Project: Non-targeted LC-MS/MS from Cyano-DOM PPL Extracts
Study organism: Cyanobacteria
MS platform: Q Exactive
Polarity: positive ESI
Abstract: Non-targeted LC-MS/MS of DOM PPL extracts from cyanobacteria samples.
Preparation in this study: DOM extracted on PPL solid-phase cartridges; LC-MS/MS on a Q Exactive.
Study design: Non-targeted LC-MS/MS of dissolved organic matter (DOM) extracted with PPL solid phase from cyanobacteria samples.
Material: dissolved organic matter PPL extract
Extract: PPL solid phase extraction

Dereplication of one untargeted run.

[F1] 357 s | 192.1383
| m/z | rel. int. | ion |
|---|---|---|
| 58.0654 | 11 | C3H8N+ |
| 100.0759 | 1 |  |
| 105.0702 | 8 | C8H9+ |
| 105.9633 | 1 |  |
| 119.0493 | 15 | C8H7O+ |
| 128.0193 | 3 |  |
| 133.0648 | 42 | C9H9O+ |
| 146.0298 | 1 |  |
| 174.0915 | 1 |  |
| 192.1381 | 100 | C12H18NO+ precursor |
Best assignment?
Ion formula C12H18NO+; adduct and structure open.

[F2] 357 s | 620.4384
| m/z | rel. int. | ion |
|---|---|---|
| 57.0701 | 52 | C4H9+ |
| 87.0443 | 17 | C4H7O2+ |
| 89.0599 | 100 | C4H9O2+ |
| 121.0650 | 23 | C8H9O+ |
| 133.0860 | 71 | C6H13O3+ |
| 177.1122 | 24 | C8H17O4+ |
| 233.1903 | 29 | C16H25O+ |
| 277.2164 | 39 | C18H29O2+ |
| 603.4109 | 23 | C32H59O10+ |
| 620.4394 | 19 | C32H62NO10+ precursor |
Identity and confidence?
Ion formula C32H62NO10+; adduct and structure open.

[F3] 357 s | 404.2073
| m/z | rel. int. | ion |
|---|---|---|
| 69.0336 | 11 | C4H5O+ |
| 74.0965 | 49 |  |
| 97.0652 | 10 | C6H9O+ |
| 99.0443 | 8 | C5H7O2+ |
| 105.0702 | 100 | C8H9+ |
| 113.0600 | 8 | C6H9O2+ |
| 119.0494 | 15 | C8H7O+ |
| 120.0526 | 7 |  |
| 121.0650 | 42 | C8H9O+ |
| 147.0655 | 7 | C6H11O4+ |
Identity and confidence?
Ion formula C22H30NO6+; adduct and structure open.

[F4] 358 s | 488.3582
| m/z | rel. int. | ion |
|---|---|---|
| 57.0701 | 54 | C4H9+ |
| 89.0599 | 100 |  |
| 121.0649 | 49 | C8H9O+ |
| 130.1591 | 27 |  |
| 133.0859 | 64 |  |
| 165.0910 | 40 | C10H13O2+ |
| 233.1902 | 27 | C16H25O+ |
| 277.2164 | 34 |  |
| 359.2067 | 67 | C18H31O7+ |
| 471.3313 | 55 | C26H47O7+ |
Best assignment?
Ion formula C26H50NO7+; adduct and structure open. Class: Benzene and substituted derivatives.

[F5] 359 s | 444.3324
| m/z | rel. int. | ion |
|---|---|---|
| 57.0701 | 52 | C4H9+ |
| 74.0965 | 19 |  |
| 89.0599 | 70 |  |
| 121.0649 | 53 | C8H9O+ |
| 130.1590 | 26 |  |
| 133.0859 | 51 |  |
| 165.0909 | 35 | C10H13O2+ |
| 277.2162 | 17 |  |
| 315.1805 | 100 | C16H27O6+ |
| 427.3050 | 42 | C24H43O6+ |
Best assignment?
Ion formula C24H46NO6+; adduct and structure open. Class: Benzene and substituted derivatives.

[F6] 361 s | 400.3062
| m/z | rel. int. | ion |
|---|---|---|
| 57.0701 | 39 | C4H9+ |
| 74.0965 | 19 |  |
| 89.0599 | 43 |  |
| 99.0442 | 6 | C5H7O2+ |
| 121.0649 | 46 | C8H9O+ |
| 133.0859 | 23 |  |
| 165.0910 | 32 | C10H13O2+ |
| 209.1171 | 10 | C12H17O3+ |
| 271.1541 | 100 | C14H23O5+ |
| 383.2798 | 16 | C22H39O5+ |
What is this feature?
Ion formula C22H42NO5+; adduct and structure open. Class: Benzene and substituted derivatives.

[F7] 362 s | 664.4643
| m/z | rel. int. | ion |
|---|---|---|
| 57.0701 | 53 | C4H9+ |
| 87.0443 | 20 | C4H7O2+ |
| 89.0599 | 100 | C4H9O2+ |
| 121.0650 | 17 | C8H9O+ |
| 133.0859 | 72 | C6H13O3+ |
| 177.1121 | 21 | C8H17O4+ |
| 233.1902 | 28 |  |
| 277.2164 | 36 | C18H29O2+ |
| 647.4376 | 20 | C34H63O11+ |
| 664.4634 | 20 | C34H66NO11+ precursor |
Best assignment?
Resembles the [M+NH4]+ spectrum of Nonoxynol-9 (CCCCCCCCCc1ccc(OCCOCCOCCOCCOCCOCCOCCOCCOCCO)cc1, m/z 634.4525); the precursor differs by +CH2O. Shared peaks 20, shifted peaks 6. Likely C34H62O11, observed as [M+NH4]+. The formula is firmer than the structure.

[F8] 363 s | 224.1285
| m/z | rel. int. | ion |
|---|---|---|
| 58.0654 | 10 | C3H8N+ |
| 60.0810 | 6 | C3H10N+ |
| 79.0544 | 6 | C6H7+ |
| 93.0702 | 19 | C7H9+ |
| 113.9639 | 10 |  |
| 121.0649 | 15 | C8H9O+ |
| 141.9587 | 11 |  |
| 159.9691 | 13 |  |
| 165.0546 | 33 | C9H9O3+ |
| 224.1284 | 100 | C12H18NO3+ precursor |
Annotation?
Ion formula C12H18NO3+; adduct and structure open.

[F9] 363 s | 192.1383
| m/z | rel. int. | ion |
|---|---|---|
| 58.0653 | 12 | C3H8N+ |
| 100.0759 | 1 |  |
| 105.0701 | 8 | C8H9+ |
| 105.9633 | 1 |  |
| 119.0493 | 16 | C8H7O+ |
| 128.0193 | 3 |  |
| 133.0647 | 41 | C9H9O+ |
| 146.0300 | 1 |  |
| 192.1381 | 100 | C12H18NO+ precursor |
Best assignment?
Ion formula C12H18NO+; adduct and structure open.
Candidates for C12H18NO [M]+, with the chance of each: (4-acetylphenyl)methyl-trimethylazanium, CC(=O)c1ccc(C[N+](C)(C)C)cc1, p=30%; none of these, p=70%

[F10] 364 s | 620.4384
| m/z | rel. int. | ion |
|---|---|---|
| 57.0701 | 51 | C4H9+ |
| 87.0442 | 17 | C4H7O2+ |
| 89.0599 | 100 | C4H9O2+ |
| 121.0650 | 22 | C8H9O+ |
| 133.0859 | 67 | C6H13O3+ |
| 177.1122 | 23 | C8H17O4+ |
| 233.1902 | 29 | C16H25O+ |
| 277.2163 | 38 | C18H29O2+ |
| 603.4100 | 23 | C32H59O10+ |
| 620.4377 | 21 | C32H62NO10+ precursor |
Which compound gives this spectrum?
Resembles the [M+NH4]+ spectrum of Nonoxynol-9 (CCCCCCCCCc1ccc(OCCOCCOCCOCCOCCOCCOCCOCCOCCO)cc1, m/z 634.4525); the precursor differs by -CH2. (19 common, 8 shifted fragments) Likely C32H58O10, observed as [M+NH4]+. Probably one CH2 fewer (demethylated form or lower homolog); the site is not known. The scaffold is a hypothesis.

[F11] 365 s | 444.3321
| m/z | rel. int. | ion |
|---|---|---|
| 57.0701 | 45 | C4H9+ |
| 89.0599 | 69 |  |
| 121.0649 | 52 | C8H9O+ |
| 130.1590 | 22 |  |
| 133.0859 | 52 |  |
| 165.0910 | 38 | C10H13O2+ |
| 233.1901 | 17 | C16H25O+ |
| 277.2165 | 16 |  |
| 315.1805 | 100 | C16H27O6+ |
| 427.3048 | 41 | C24H43O6+ |
What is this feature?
Ion formula C24H46NO6+; adduct and structure open. Class: Benzene and substituted derivatives.

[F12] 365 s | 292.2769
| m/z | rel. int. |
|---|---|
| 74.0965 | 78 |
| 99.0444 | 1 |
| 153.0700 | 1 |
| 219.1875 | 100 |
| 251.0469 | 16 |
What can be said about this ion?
Unknown.

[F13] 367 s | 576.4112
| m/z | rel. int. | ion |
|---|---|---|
| 57.0701 | 53 | C4H9+ |
| 89.0599 | 100 | C4H9O2+ |
| 121.0649 | 27 | C8H9O+ |
| 133.0859 | 68 | C6H13O3+ |
| 165.0910 | 20 | C10H13O2+ |
| 177.1122 | 20 | C8H17O4+ |
| 233.1902 | 26 | C16H25O+ |
| 277.2164 | 41 | C18H29O2+ |
| 447.2587 | 17 | C22H39O9+ |
| 559.3846 | 34 | C30H55O9+ |
Annotation?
Ion formula C30H58NO9+; adduct and structure open.

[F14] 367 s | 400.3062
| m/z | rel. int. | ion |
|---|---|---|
| 57.0701 | 32 | C4H9+ |
| 74.0965 | 22 |  |
| 89.0599 | 39 |  |
| 121.0649 | 43 | C8H9O+ |
| 130.1590 | 11 |  |
| 133.0859 | 18 |  |
| 165.0911 | 32 | C10H13O2+ |
| 209.1169 | 10 | C12H17O3+ |
| 271.1542 | 100 | C14H23O5+ |
| 383.2800 | 16 | C22H39O5+ |
Identity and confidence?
Ion formula C22H42NO5+; adduct and structure open. Class: Benzene and substituted derivatives.

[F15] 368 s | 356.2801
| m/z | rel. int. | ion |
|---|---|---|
| 57.0701 | 20 | C4H9+ |
| 74.0965 | 100 |  |
| 89.0598 | 13 |  |
| 93.0704 | 3 |  |
| 121.0649 | 22 | C8H9O+ |
| 130.1592 | 2 |  |
| 133.0860 | 7 |  |
| 139.0752 | 3 |  |
| 165.0911 | 19 | C10H13O2+ |
| 227.1280 | 53 | C12H19O4+ |
Identity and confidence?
Ion formula C20H38NO4+; adduct and structure open.

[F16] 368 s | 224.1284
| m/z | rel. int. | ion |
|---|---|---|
| 58.0653 | 10 | C3H8N+ |
| 60.0809 | 6 | C3H10N+ |
| 79.0543 | 6 | C6H7+ |
| 93.0701 | 20 | C7H9+ |
| 113.9638 | 11 |  |
| 121.0649 | 16 | C8H9O+ |
| 141.9586 | 10 |  |
| 159.9690 | 12 |  |
| 165.0545 | 34 | C9H9O3+ |
| 224.1282 | 100 | C12H18NO3+ precursor |
Identity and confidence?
Ion formula C12H18NO3+; adduct and structure open.

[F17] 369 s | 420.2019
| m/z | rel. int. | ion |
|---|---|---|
| 69.0335 | 10 | C4H5O+ |
| 83.0492 | 2 |  |
| 105.0702 | 3 |  |
| 111.0443 | 3 |  |
| 119.0493 | 100 | C8H7O+ |
| 129.0546 | 8 | C6H9O3+ |
| 137.0596 | 8 | C8H9O2+ |
| 147.0652 | 11 | C6H11O4+ |
| 265.1071 | 18 | C14H17O5+ |
| 283.1177 | 13 | C14H19O6+ |
Identity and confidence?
C22H30NO7+; most likely C22H26O7 as [M+NH4]+. No structure assigned. Class: Benzene and substituted derivatives.

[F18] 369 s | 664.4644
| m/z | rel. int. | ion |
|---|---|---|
| 57.0701 | 52 | C4H9+ |
| 87.0442 | 20 | C4H7O2+ |
| 89.0599 | 100 | C4H9O2+ |
| 121.0649 | 19 | C8H9O+ |
| 133.0859 | 70 | C6H13O3+ |
| 177.1121 | 21 | C8H17O4+ |
| 233.1901 | 28 |  |
| 277.2164 | 33 | C18H29O2+ |
| 647.4377 | 19 | C34H63O11+ |
| 664.4646 | 20 | C34H66NO11+ precursor |
Annotation?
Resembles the [M+NH4]+ spectrum of Nonoxynol-9 (CCCCCCCCCc1ccc(OCCOCCOCCOCCOCCOCCOCCOCCOCCO)cc1, m/z 634.4525); the precursor differs by +CH2O. (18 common, 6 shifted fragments) That gives C34H62O11 ([M+NH4]+). Treat the relationship as a lead only.

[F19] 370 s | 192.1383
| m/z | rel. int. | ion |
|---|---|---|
| 58.0653 | 12 | C3H8N+ |
| 100.0760 | 1 |  |
| 105.0702 | 8 | C8H9+ |
| 105.9633 | 1 |  |
| 119.0493 | 9 | C8H7O+ |
| 128.0193 | 3 |  |
| 133.0648 | 45 | C9H9O+ |
| 146.0299 | 1 |  |
| 151.0352 | 1 |  |
| 192.1381 | 100 | C12H18NO+ precursor |
Best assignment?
Ion formula C12H18NO+; adduct and structure open.
Candidates for C12H18NO [M]+, with the chance of each: (4-acetylphenyl)methyl-trimethylazanium, CC(=O)c1ccc(C[N+](C)(C)C)cc1, p=30%; none of these, p=70%

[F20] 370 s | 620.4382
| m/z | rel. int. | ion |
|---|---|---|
| 57.0701 | 53 | C4H9+ |
| 87.0443 | 19 | C4H7O2+ |
| 89.0599 | 100 | C4H9O2+ |
| 121.0650 | 21 | C8H9O+ |
| 133.0860 | 73 | C6H13O3+ |
| 177.1122 | 23 | C8H17O4+ |
| 233.1902 | 29 | C16H25O+ |
| 277.2166 | 38 | C18H29O2+ |
| 603.4106 | 26 | C32H59O10+ |
| 620.4378 | 20 | C32H62NO10+ precursor |
What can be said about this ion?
Level 3: related to the [M+NH4]+ ion of Nonoxynol-9, CCCCCCCCCc1ccc(OCCOCCOCCOCCOCCOCCOCCOCCOCCO)cc1, with -CH2 (-14.0157 Da). (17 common, 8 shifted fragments) Ion C32H62NO10+, neutral C32H58O10. Probably one CH2 fewer (demethylated form or lower homolog); the site is not known. The formula is firmer than the structure.

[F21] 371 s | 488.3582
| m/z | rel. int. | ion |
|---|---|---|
| 57.0701 | 54 | C4H9+ |
| 89.0599 | 100 |  |
| 121.0649 | 47 | C8H9O+ |
| 133.0859 | 64 |  |
| 165.0910 | 39 | C10H13O2+ |
| 177.1122 | 20 |  |
| 233.1900 | 25 | C16H25O+ |
| 277.2165 | 36 |  |
| 359.2067 | 68 | C18H31O7+ |
| 471.3312 | 51 | C26H47O7+ |
What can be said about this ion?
Ion formula C26H50NO7+; adduct and structure open. Class: Benzene and substituted derivatives.

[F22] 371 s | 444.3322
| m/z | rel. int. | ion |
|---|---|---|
| 57.0701 | 46 | C4H9+ |
| 89.0599 | 74 |  |
| 121.0649 | 54 | C8H9O+ |
| 130.1591 | 20 |  |
| 133.0859 | 51 |  |
| 165.0910 | 39 | C10H13O2+ |
| 233.1902 | 16 | C16H25O+ |
| 277.2165 | 17 |  |
| 315.1806 | 100 | C16H27O6+ |
| 427.3051 | 41 | C24H43O6+ |
Which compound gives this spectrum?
Ion formula C24H46NO6+; adduct and structure open. Class: Benzene and substituted derivatives.

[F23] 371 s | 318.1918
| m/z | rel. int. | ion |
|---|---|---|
| 69.0699 | 37 | C5H9+ |
| 72.0808 | 40 |  |
| 95.0493 | 56 | C6H7O+ |
| 95.0859 | 27 | C7H11+ |
| 97.0651 | 100 | C6H9O+ |
| 99.0443 | 41 | C5H7O2+ |
| 101.0601 | 36 | C5H9O2+ |
| 111.0806 | 25 | C7H11O+ |
| 113.0599 | 64 | C6H9O2+ |
| 123.0806 | 38 | C8H11O+ |
What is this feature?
Ion formula C15H28NO6+; adduct and structure open.

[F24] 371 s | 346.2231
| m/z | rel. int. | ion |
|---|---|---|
| 59.0494 | 10 | C3H7O+ |
| 69.0699 | 16 | C5H9+ |
| 74.0965 | 29 |  |
| 97.0650 | 41 | C6H9O+ |
| 99.0444 | 23 | C5H7O2+ |
| 101.0601 | 26 | C5H9O2+ |
| 111.0810 | 17 | C7H11O+ |
| 113.0599 | 100 | C6H9O2+ |
| 123.0807 | 12 | C8H11O+ |
| 130.1591 | 19 |  |
What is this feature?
Ion formula C17H32NO6+; adduct and structure open.

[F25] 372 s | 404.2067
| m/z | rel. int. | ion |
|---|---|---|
| 69.0334 | 12 | C4H5O+ |
| 83.0492 | 4 |  |
| 85.0285 | 3 |  |
| 93.0701 | 6 | C7H9+ |
| 105.0701 | 100 | C8H9+ |
| 111.0442 | 4 | C6H7O2+ |
| 121.0648 | 45 | C8H9O+ |
| 129.0545 | 7 | C6H9O3+ |
| 147.0650 | 7 | C6H11O4+ |
| 267.1224 | 3 |  |
Which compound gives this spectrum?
C22H30NO6+; most likely C22H26O6 as [M+NH4]+. No structure assigned.
Candidates for C22H26O6 [M+NH4]+, with the chance of each: Cc1ccc(C2OC3COC(c4ccc(C)cc4)OC3C(C(O)CO)O2)cc1, p=47%; Cc1ccc(C2OCC(C(O)C(O)C3COC(c4ccc(C)cc4)O3)O2)cc1, p=9%; Cc1ccccc1C1OC2COC(c3ccccc3C)OC2C(C(O)CO)O1, p=4%; Cc1ccc(C2OCC(C3OC(c4ccc(C)cc4)OC3C(O)CO)O2)cc1, p=3%; none of these, p=37%

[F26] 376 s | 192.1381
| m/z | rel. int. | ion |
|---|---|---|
| 58.0653 | 13 | C3H8N+ |
| 105.0701 | 9 | C8H9+ |
| 105.9633 | 1 |  |
| 119.0492 | 4 | C8H7O+ |
| 128.0192 | 3 |  |
| 133.0647 | 47 | C9H9O+ |
| 146.0298 | 1 |  |
| 174.0907 | 1 |  |
| 192.1380 | 100 | C12H18NO+ precursor |
What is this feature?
Ion formula C12H18NO+; adduct and structure open.
Candidates for C12H18NO [M]+, with the chance of each: (4-acetylphenyl)methyl-trimethylazanium, CC(=O)c1ccc(C[N+](C)(C)C)cc1, p=30%; none of these, p=70%

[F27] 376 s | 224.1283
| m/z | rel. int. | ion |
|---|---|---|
| 58.0654 | 10 | C3H8N+ |
| 60.0810 | 5 | C3H10N+ |
| 79.0543 | 6 | C6H7+ |
| 93.0702 | 19 | C7H9+ |
| 113.9639 | 10 |  |
| 121.0649 | 16 | C8H9O+ |
| 141.9587 | 10 |  |
| 159.9691 | 11 |  |
| 165.0546 | 34 | C9H9O3+ |
| 224.1283 | 100 | C12H18NO3+ precursor |
Which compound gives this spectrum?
Ion formula C12H18NO3+; adduct and structure open.

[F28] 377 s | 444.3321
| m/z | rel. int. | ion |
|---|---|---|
| 57.0701 | 47 | C4H9+ |
| 89.0599 | 75 |  |
| 121.0649 | 55 | C8H9O+ |
| 133.0859 | 54 |  |
| 165.0910 | 42 | C10H13O2+ |
| 209.1172 | 17 | C12H17O3+ |
| 233.1903 | 16 | C16H25O+ |
| 277.2162 | 18 |  |
| 315.1805 | 100 | C16H27O6+ |
| 427.3050 | 43 | C24H43O6+ |
What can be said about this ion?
Ion formula C24H46NO6+; adduct and structure open. Class: Benzene and substituted derivatives.

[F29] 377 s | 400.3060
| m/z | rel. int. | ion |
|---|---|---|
| 57.0701 | 34 | C4H9+ |
| 74.0964 | 12 |  |
| 89.0599 | 44 |  |
| 121.0649 | 43 | C8H9O+ |
| 133.0859 | 21 |  |
| 165.0910 | 31 | C10H13O2+ |
| 209.1173 | 9 | C12H17O3+ |
| 271.1541 | 100 | C14H23O5+ |
| 277.2172 | 5 |  |
| 383.2794 | 16 | C22H39O5+ |
Identity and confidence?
Ion formula C22H42NO5+; adduct and structure open. Class: Benzene and substituted derivatives.

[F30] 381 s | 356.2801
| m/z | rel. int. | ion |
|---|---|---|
| 57.0701 | 42 | C4H9+ |
| 74.0965 | 13 |  |
| 89.0599 | 28 |  |
| 93.0703 | 6 | C7H9+ |
| 121.0650 | 46 | C8H9O+ |
| 133.0860 | 14 |  |
| 139.0755 | 4 |  |
| 147.0807 | 3 |  |
| 165.0910 | 34 | C10H13O2+ |
| 227.1281 | 100 | C12H19O4+ |
Annotation?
Ion formula C20H38NO4+; adduct and structure open. Class: Benzene and substituted derivatives.

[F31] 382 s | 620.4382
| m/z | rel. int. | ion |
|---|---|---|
| 57.0701 | 52 | C4H9+ |
| 87.0443 | 18 | C4H7O2+ |
| 89.0599 | 100 | C4H9O2+ |
| 121.0649 | 24 | C8H9O+ |
| 133.0859 | 69 | C6H13O3+ |
| 177.1121 | 21 | C8H17O4+ |
| 233.1902 | 28 | C16H25O+ |
| 277.2163 | 39 | C18H29O2+ |
| 603.4109 | 24 | C32H59O10+ |
| 620.4377 | 19 | C32H62NO10+ precursor |
Identity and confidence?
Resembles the [M+NH4]+ spectrum of Nonoxynol-9 (CCCCCCCCCc1ccc(OCCOCCOCCOCCOCCOCCOCCOCCOCCO)cc1, m/z 634.4525); the precursor differs by -CH2. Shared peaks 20, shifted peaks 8. Ion C32H62NO10+, neutral C32H58O10. Suggests one CH2 fewer (demethylated form or lower homolog).

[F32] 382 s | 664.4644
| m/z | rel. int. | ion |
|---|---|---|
| 57.0701 | 50 | C4H9+ |
| 87.0443 | 20 | C4H7O2+ |
| 89.0599 | 100 | C4H9O2+ |
| 121.0649 | 20 | C8H9O+ |
| 133.0859 | 66 | C6H13O3+ |
| 177.1122 | 22 | C8H17O4+ |
| 233.1902 | 25 |  |
| 277.2163 | 37 | C18H29O2+ |
| 647.4369 | 19 | C34H63O11+ |
| 664.4637 | 21 | C34H66NO11+ precursor |
Which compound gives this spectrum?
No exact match. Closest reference: Nonoxynol-9, CCCCCCCCCc1ccc(OCCOCCOCCOCCOCCOCCOCCOCCOCCO)cc1 ([M+NH4]+ 634.4525), shifted by +30.0106 (+CH2O). (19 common, 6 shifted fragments) Ion C34H66NO11+, neutral C34H62O11. The formula is firmer than the structure.

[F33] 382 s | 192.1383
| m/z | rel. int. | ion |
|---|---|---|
| 58.0654 | 13 | C3H8N+ |
| 105.0702 | 9 | C8H9+ |
| 105.9634 | 1 |  |
| 119.0493 | 5 | C8H7O+ |
| 128.0193 | 3 |  |
| 133.0648 | 49 | C9H9O+ |
| 146.0298 | 1 |  |
| 174.0908 | 1 |  |
| 192.1381 | 100 | C12H18NO+ precursor |
What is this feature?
Ion formula C12H18NO+; adduct and structure open.
Candidates for C12H18NO [M]+, with the chance of each: (4-acetylphenyl)methyl-trimethylazanium, CC(=O)c1ccc(C[N+](C)(C)C)cc1, p=30%; none of these, p=70%

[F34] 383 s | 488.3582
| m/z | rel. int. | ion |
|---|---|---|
| 57.0701 | 55 | C4H9+ |
| 89.0599 | 100 |  |
| 121.0649 | 50 | C8H9O+ |
| 133.0859 | 64 |  |
| 165.0910 | 39 | C10H13O2+ |
| 177.1122 | 19 |  |
| 233.1903 | 25 | C16H25O+ |
| 277.2164 | 33 |  |
| 359.2067 | 63 | C18H31O7+ |
| 471.3311 | 52 | C26H47O7+ |
Annotation?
Ion formula C26H50NO7+; adduct and structure open. Class: Benzene and substituted derivatives.

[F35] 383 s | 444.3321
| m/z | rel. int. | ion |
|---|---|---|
| 57.0701 | 48 | C4H9+ |
| 89.0599 | 74 |  |
| 121.0649 | 53 | C8H9O+ |
| 133.0859 | 50 |  |
| 165.0910 | 43 | C10H13O2+ |
| 209.1172 | 16 | C12H17O3+ |
| 233.1900 | 16 | C16H25O+ |
| 277.2161 | 16 |  |
| 315.1805 | 100 | C16H27O6+ |
| 427.3050 | 41 | C24H43O6+ |
Which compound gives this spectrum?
Ion formula C24H46NO6+; adduct and structure open. Class: Benzene and substituted derivatives.

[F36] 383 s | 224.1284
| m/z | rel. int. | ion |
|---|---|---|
| 58.0654 | 9 | C3H8N+ |
| 60.0810 | 6 | C3H10N+ |
| 79.0543 | 6 | C6H7+ |
| 93.0702 | 19 | C7H9+ |
| 113.9639 | 10 |  |
| 121.0649 | 16 | C8H9O+ |
| 141.9587 | 9 |  |
| 159.9691 | 10 |  |
| 165.0546 | 33 | C9H9O3+ |
| 224.1283 | 100 | C12H18NO3+ precursor |
Best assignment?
Ion formula C12H18NO3+; adduct and structure open.

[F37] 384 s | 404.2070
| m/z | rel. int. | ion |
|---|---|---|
| 69.0335 | 12 | C4H5O+ |
| 83.0492 | 4 |  |
| 93.0701 | 5 | C7H9+ |
| 105.0702 | 100 | C8H9+ |
| 111.0444 | 4 | C6H7O2+ |
| 121.0649 | 46 | C8H9O+ |
| 129.0547 | 8 | C6H9O3+ |
| 147.0652 | 8 | C6H11O4+ |
| 267.1230 | 5 | C14H19O5+ |
| 387.1803 | 4 | C22H27O6+ |
What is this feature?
C22H30NO6+; most likely C22H26O6 as [M+NH4]+. No structure assigned.
Candidates for C22H26O6 [M+NH4]+, with the chance of each: Cc1ccc(C2OC3COC(c4ccc(C)cc4)OC3C(C(O)CO)O2)cc1, p=47%; Cc1ccc(C2OCC(C(O)C(O)C3COC(c4ccc(C)cc4)O3)O2)cc1, p=9%; Cc1ccccc1C1OC2COC(c3ccccc3C)OC2C(C(O)CO)O1, p=4%; Cc1ccc(C2OCC(C3OC(c4ccc(C)cc4)OC3C(O)CO)O2)cc1, p=3%; none of these, p=37%

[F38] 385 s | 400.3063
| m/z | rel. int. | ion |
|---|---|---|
| 57.0701 | 37 | C4H9+ |
| 74.0965 | 19 |  |
| 89.0599 | 38 |  |
| 121.0650 | 41 | C8H9O+ |
| 133.0859 | 19 |  |
| 165.0911 | 28 | C10H13O2+ |
| 209.1173 | 8 | C12H17O3+ |
| 233.1910 | 5 |  |
| 271.1542 | 100 | C14H23O5+ |
| 383.2796 | 15 | C22H39O5+ |
Best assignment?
Ion formula C22H42NO5+; adduct and structure open. Class: Benzene and substituted derivatives.
